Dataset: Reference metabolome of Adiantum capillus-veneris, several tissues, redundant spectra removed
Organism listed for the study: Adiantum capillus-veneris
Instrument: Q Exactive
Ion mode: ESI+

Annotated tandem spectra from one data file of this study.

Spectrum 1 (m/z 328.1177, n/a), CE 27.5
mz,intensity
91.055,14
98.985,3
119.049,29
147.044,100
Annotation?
Composition C18H18NO5+; not identified further. Confidence 1.00.
Peaks:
m/z 147.044 C9H7O2+
m/z 119.049 C8H7O+
m/z 91.055 C7H7+

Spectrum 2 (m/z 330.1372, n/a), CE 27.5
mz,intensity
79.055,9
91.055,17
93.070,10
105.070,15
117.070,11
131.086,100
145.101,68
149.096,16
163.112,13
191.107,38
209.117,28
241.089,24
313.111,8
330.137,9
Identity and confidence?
Composition C15H24NO5S+; not identified further. Confidence 0.98.
Peaks:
m/z 330.137 precursor
m/z 313.111 C15H21O5S+ loss of NH3
m/z 241.089 C12H17O3S+ loss of C3H7NO2
m/z 209.117 C12H17O3+
m/z 191.107 C12H15O2+
m/z 163.112 C11H15O+
m/z 149.096 C10H13O+
m/z 145.101 C11H13+
m/z 131.086 C10H11+
m/z 117.070 C9H9+
m/z 105.070 C8H9+
m/z 93.070 C7H9+
m/z 91.055 C7H7+
m/z 79.055 C6H7+

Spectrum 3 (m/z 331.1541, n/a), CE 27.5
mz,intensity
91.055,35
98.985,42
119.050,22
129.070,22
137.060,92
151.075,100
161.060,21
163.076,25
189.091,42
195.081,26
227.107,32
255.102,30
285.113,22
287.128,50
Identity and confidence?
Composition C19H23O5+; not identified further. Confidence 1.00.
Peaks:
m/z 287.128 C17H19O4+ loss of C2H4O
m/z 285.113 C17H17O4+ loss of C2H6O
m/z 255.102 C16H15O3+ loss of C3H8O2
m/z 227.107 C15H15O2+
m/z 195.081 C14H11O+
m/z 189.091 C12H13O2+
m/z 163.076 C10H11O2+
m/z 161.060 C10H9O2+
m/z 151.075 C9H11O2+
m/z 137.060 C8H9O2+
m/z 129.070 C10H9+
m/z 119.050 C8H7O+
m/z 91.055 C7H7+

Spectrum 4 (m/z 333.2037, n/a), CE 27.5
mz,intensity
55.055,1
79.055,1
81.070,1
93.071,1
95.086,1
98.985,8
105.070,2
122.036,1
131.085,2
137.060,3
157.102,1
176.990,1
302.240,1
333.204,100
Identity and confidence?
Ion C18H30NaO4+, likely [M+Na]+ of C18H30O4; structure open. Confidence 0.91.
Peaks:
m/z 333.204 precursor
m/z 157.102 C12H13+
m/z 137.060 C8H9O2+
m/z 131.085 C10H11+
m/z 122.036 C7H6O2+•
m/z 105.070 C8H9+
m/z 95.086 C7H11+
m/z 93.071 C7H9+
m/z 81.070 C6H9+
m/z 79.055 C6H7+
m/z 55.055 C4H7+

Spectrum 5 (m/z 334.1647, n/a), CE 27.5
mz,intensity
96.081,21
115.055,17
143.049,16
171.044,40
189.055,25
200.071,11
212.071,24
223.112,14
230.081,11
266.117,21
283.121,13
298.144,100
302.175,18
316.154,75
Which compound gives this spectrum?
Ion C18H24NO5+, likely [M+H]+ of C18H23NO5; structure open. Confidence 0.98.
Peaks:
m/z 316.154 C18H22NO4+ loss of H2O
m/z 298.144 C18H20NO3+ loss of 2 H2O
m/z 283.121 C17H17NO3+•
m/z 266.117 C17H16NO2+ loss of CH8O3
m/z 230.081 C13H12NO3+
m/z 223.112 C16H15O+
m/z 200.071 C12H10NO2+
m/z 189.055 C11H9O3+
m/z 171.044 C11H7O2+
m/z 143.049 C10H7O+
m/z 115.055 C9H7+
m/z 96.081 C6H10N+

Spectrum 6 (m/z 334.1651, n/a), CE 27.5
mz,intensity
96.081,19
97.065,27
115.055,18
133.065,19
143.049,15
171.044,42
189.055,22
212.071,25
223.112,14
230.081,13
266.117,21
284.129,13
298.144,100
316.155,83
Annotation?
Ion C18H24NO5+, likely [M+H]+ of C18H23NO5; structure open. Confidence 0.99.
Peaks:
m/z 316.155 C18H22NO4+ loss of H2O
m/z 298.144 C18H20NO3+ loss of 2 H2O
m/z 284.129 C17H18NO3+ loss of CH6O2
m/z 266.117 C17H16NO2+ loss of CH8O3
m/z 230.081 C13H12NO3+
m/z 223.112 C16H15O+
m/z 189.055 C11H9O3+
m/z 171.044 C11H7O2+
m/z 143.049 C10H7O+
m/z 133.065 C9H9O+
m/z 115.055 C9H7+
m/z 97.065 C6H9O+
m/z 96.081 C6H10N+

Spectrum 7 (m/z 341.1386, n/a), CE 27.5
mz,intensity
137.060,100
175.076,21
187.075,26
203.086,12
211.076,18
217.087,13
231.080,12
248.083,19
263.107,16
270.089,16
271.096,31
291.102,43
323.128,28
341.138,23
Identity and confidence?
Composition C20H21O5+; not identified further. Confidence 1.00.
Peaks:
m/z 341.138 precursor
m/z 323.128 C20H19O4+ loss of H2O
m/z 291.102 C19H15O3+ loss of CH6O2
m/z 271.096 C16H15O4+ loss of C4H6O
m/z 270.089 C16H14O4+•
m/z 263.107 C18H15O2+ loss of C2H6O3
m/z 248.083 C17H12O2+•
m/z 231.080 C17H11O+
m/z 217.087 C13H13O3+
m/z 211.076 C14H11O2+
m/z 203.086 C16H11+
m/z 187.075 C12H11O2+
m/z 175.076 C11H11O2+
m/z 137.060 C8H9O2+

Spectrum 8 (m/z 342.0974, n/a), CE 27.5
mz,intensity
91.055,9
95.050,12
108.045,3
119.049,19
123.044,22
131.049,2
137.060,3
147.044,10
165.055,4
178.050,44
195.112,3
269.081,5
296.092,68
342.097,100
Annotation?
Ion C18H16NO6+, likely [M+H]+ of C18H15NO6; structure open. Confidence 0.92.
Peaks:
m/z 342.097 precursor
m/z 296.092 C17H14NO4+ loss of CH2O2
m/z 269.081 C16H13O4+ loss of C2H3NO2
m/z 178.050 C9H8NO3+
m/z 165.055 C9H9O3+
m/z 147.044 C9H7O2+
m/z 137.060 C8H9O2+
m/z 123.044 C7H7O2+
m/z 119.049 C8H7O+
m/z 95.050 C6H7O+
m/z 91.055 C7H7+
